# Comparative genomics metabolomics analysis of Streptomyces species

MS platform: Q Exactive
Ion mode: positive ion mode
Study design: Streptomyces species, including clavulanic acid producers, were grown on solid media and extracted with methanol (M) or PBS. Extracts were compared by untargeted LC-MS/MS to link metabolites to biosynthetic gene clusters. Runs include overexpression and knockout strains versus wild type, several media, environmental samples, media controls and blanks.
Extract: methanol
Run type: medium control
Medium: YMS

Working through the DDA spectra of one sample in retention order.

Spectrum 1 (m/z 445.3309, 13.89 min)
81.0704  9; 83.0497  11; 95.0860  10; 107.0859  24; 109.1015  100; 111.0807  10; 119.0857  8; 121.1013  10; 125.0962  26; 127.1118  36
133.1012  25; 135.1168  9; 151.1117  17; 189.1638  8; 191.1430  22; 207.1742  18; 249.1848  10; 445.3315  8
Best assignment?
The ion is C28H45O4+. Confidence 0.98.
Fragment ions: m/z 81.0704 C6H9+; m/z 83.0497 C5H7O+; m/z 95.0860 C7H11+; m/z 107.0859 C8H11+; m/z 109.1015 C8H13+; m/z 111.0807 C7H11O+; m/z 119.0857 C9H11+; m/z 121.1013 C9H13+; m/z 125.0962 C8H13O+; m/z 127.1118 C8H15O+; m/z 133.1012 C10H13+; m/z 135.1168 C10H15+; m/z 151.1117 C10H15O+; m/z 189.1638 C14H21+; m/z 191.1430 C13H19O+; m/z 207.1742 C14H23O+; m/z 249.1848 C16H25O2+; m/z 445.3315 C28H45O4+ (precursor)

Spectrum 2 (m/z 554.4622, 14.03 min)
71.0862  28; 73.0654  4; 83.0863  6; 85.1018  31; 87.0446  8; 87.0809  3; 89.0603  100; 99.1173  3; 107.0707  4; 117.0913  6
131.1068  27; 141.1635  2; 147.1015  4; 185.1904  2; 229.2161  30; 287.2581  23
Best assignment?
C29H64NO8+; most likely C29H60O8 as [M+NH4]+. No structure assigned. Likely class: Organooxygen compounds. Confidence 0.97.
Fragment ions: m/z 71.0862 C5H11+; m/z 73.0654 C4H9O+; m/z 83.0863 C6H11+; m/z 85.1018 C6H13+; m/z 87.0446 C4H7O2+; m/z 107.0707 C4H11O3+; m/z 117.0913 C6H13O2+; m/z 131.1068 C7H15O2+; m/z 147.1015 C7H15O3+; m/z 229.2161 C14H29O2+; m/z 287.2581 C17H35O3+

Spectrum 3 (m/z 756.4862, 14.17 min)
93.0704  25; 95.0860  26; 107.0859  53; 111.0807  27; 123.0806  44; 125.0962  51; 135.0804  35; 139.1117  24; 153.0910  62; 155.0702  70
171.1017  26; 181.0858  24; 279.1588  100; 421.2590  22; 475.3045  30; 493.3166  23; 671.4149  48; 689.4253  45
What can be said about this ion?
C40H70NO12+; most likely C40H66O12 as [M+NH4]+. No structure assigned. Confidence 0.90.
Fragment ions: m/z 93.0704 C7H9+; m/z 95.0860 C7H11+; m/z 107.0859 C8H11+; m/z 111.0807 C7H11O+; m/z 123.0806 C8H11O+; m/z 125.0962 C8H13O+; m/z 135.0804 C9H11O+; m/z 139.1117 C9H15O+; m/z 153.0910 C9H13O2+; m/z 155.0702 C8H11O3+; m/z 171.1017 C9H15O3+; m/z 181.0858 C10H13O3+; m/z 279.1588 C16H23O4+; m/z 421.2590 C24H37O6+; m/z 493.3166 C28H45O7+; m/z 671.4149 C39H59O9+ loss of CH11NO3; m/z 689.4253 C39H61O10+ loss of CH9NO2

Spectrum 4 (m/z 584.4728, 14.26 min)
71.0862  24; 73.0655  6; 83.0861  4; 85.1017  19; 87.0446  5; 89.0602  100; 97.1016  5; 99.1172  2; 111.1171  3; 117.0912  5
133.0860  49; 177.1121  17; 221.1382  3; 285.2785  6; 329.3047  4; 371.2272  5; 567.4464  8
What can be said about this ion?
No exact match. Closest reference: Polidocanol, CCCCCCCCCCCCOCCOCCOCCOCCOCCOCCOCCOCCOCCO ([M+NH4]+ 600.4681), shifted by -15.9949 (-O). That gives C30H62O9 ([M+NH4]+). Suggests one oxygen fewer (a deoxy form). The link is tentative.
Fragment ions: m/z 71.0862 C5H11+; m/z 73.0655 C4H9O+; m/z 83.0861 C6H11+; m/z 85.1017 C6H13+; m/z 87.0446 C4H7O2+; m/z 89.0602 C4H9O2+; m/z 97.1016 C7H13+; m/z 99.1172 C7H15+; m/z 111.1171 C8H15+; m/z 117.0912 C6H13O2+; m/z 133.0860 C6H13O3+; m/z 177.1121 C8H17O4+; m/z 221.1382 C10H21O5+; m/z 285.2785 C18H37O2+; m/z 371.2272 C16H35O9+; m/z 567.4464 C30H63O9+ loss of NH3

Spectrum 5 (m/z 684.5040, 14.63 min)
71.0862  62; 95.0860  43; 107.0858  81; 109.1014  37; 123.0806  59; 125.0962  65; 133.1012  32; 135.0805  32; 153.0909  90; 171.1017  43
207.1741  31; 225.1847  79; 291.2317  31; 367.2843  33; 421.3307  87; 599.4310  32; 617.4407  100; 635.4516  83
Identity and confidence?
C38H70NO9+; most likely C38H66O9 as [M+NH4]+. No structure assigned. Confidence 0.97.
Fragment ions: m/z 71.0862 C5H11+; m/z 95.0860 C7H11+; m/z 107.0858 C8H11+; m/z 109.1014 C8H13+; m/z 123.0806 C8H11O+; m/z 125.0962 C8H13O+; m/z 133.1012 C10H13+; m/z 135.0805 C9H11O+; m/z 153.0909 C9H13O2+; m/z 171.1017 C9H15O3+; m/z 207.1741 C14H23O+; m/z 225.1847 C14H25O2+; m/z 291.2317 C19H31O2+; m/z 367.2843 C22H39O4+; m/z 421.3307 C26H45O4+; m/z 599.4310 C37H59O6+ loss of CH11NO3; m/z 617.4407 C37H61O7+ loss of CH9NO2; m/z 635.4516 C37H63O8+ loss of CH7NO

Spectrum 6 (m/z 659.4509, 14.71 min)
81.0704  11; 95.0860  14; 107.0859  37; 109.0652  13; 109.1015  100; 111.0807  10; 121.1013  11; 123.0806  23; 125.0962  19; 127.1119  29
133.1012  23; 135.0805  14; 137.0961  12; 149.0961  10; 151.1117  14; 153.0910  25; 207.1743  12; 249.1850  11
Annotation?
C39H63O8+; most likely C39H62O8 as [M+H]+. No structure assigned. Confidence 0.75.
Fragment ions: m/z 81.0704 C6H9+; m/z 95.0860 C7H11+; m/z 107.0859 C8H11+; m/z 109.0652 C7H9O+; m/z 109.1015 C8H13+; m/z 111.0807 C7H11O+; m/z 121.1013 C9H13+; m/z 123.0806 C8H11O+; m/z 125.0962 C8H13O+; m/z 127.1119 C8H15O+; m/z 133.1012 C10H13+; m/z 135.0805 C9H11O+; m/z 137.0961 C9H13O+; m/z 149.0961 C10H13O+; m/z 151.1117 C10H15O+; m/z 153.0910 C9H13O2+; m/z 207.1743 C14H23O+; m/z 249.1850 C16H25O2+
Chance of each structure for C39H62O8 [M+H]+: C=CC=CCCC1OC2CCC3(C)OC4C(O)CC5(C)OC(CCC=C(C)C(C)=CCO)C(C)CC5OC4CC3OC2CCC1(C)O 35%; none of these 65%

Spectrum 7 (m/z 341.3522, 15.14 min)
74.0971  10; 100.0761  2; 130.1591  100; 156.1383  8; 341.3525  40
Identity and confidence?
C21H45N2O+; most likely C21H44N2O as [M+H]+. No structure assigned. Likely class: Organic carbonic acids and derivatives. Confidence 0.97.
Fragment ions: m/z 74.0971 C4H12N+; m/z 130.1591 C8H20N+; m/z 156.1383 C9H18NO+; m/z 341.3525 C21H45N2O+ (precursor)
Chance of each structure for C21H44N2O [M+H]+: 1,1-dibutyl-3-dodecylurea, CCCCCCCCCCCCNC(=O)N(CCCC)CCCC 48%; none of these 52%

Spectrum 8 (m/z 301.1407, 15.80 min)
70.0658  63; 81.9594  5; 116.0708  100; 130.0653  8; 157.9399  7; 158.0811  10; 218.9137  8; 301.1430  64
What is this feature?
C13H21N2O6+; most likely C13H20N2O6 as [M+H]+. No structure assigned. Likely class: Carboxylic acids and derivatives. Confidence 0.97.
Fragment ions: m/z 70.0658 C4H8N+; m/z 116.0708 C5H10NO2+; m/z 130.0653 C9H8N+; m/z 158.0811 C7H12NO3+; m/z 301.1430 C13H21N2O6+ (precursor)
Chance of each structure for C13H20N2O6 [M+H]+: CCC(C)C(NC(=O)C(=O)O)C(=O)N1CCCC1C(=O)O (in silico) 7%; CC(C)CC(NC(=O)C(=O)O)C(=O)N1CCCC1C(=O)O (in silico) 4%; none of these 89%
